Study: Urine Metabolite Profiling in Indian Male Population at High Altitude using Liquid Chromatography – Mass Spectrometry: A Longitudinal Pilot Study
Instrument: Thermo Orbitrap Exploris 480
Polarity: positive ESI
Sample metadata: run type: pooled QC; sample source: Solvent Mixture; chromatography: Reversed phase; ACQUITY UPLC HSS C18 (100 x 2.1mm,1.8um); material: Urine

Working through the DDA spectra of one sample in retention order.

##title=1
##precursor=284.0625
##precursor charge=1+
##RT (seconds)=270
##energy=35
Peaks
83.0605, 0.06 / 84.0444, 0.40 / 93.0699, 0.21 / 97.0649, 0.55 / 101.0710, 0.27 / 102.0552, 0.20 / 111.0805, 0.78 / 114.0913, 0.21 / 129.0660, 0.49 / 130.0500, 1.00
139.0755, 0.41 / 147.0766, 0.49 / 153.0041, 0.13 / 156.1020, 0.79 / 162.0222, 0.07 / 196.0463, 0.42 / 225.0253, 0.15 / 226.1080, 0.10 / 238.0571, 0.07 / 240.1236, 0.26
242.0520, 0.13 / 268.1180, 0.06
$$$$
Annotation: Ion C9H18NO5S2+, likely [M+H]+ of C9H17NO5S2; structure open. Class: Carboxylic acids and derivatives.
Candidates for C9H17NO5S2 [M+H]+, with the chance of each: 2-acetamido-3-(2-ethylsulfonylethylsulfanyl)propanoic acid, CCS(=O)(=O)CCSCC(NC(C)=O)C(=O)O, p=0.12 | CC(=O)NC(CSCCCS(C)(=O)=O)C(=O)O (in silico), p=0.09 | other, p=0.79

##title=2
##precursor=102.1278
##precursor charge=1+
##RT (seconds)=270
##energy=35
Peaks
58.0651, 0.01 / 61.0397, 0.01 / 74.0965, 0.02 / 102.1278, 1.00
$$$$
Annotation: Ion C6H16N+, likely [M+H]+ of C6H15N; structure open. Class: Organonitrogen compounds.
Candidates for C6H15N [M+H]+, with the chance of each: Triethylamine, CCN(CC)CC, p=0.53 | other, p=0.47

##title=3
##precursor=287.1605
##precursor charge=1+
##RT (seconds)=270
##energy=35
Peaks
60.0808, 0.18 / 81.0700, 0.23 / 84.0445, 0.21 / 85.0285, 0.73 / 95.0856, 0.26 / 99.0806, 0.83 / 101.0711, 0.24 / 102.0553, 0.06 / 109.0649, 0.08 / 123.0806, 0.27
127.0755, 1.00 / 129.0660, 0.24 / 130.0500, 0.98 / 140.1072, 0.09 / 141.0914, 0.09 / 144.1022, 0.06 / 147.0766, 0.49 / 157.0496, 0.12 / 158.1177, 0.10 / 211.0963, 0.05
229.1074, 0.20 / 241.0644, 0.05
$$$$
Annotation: Ion formula C13H23N2O5+; adduct and structure open.
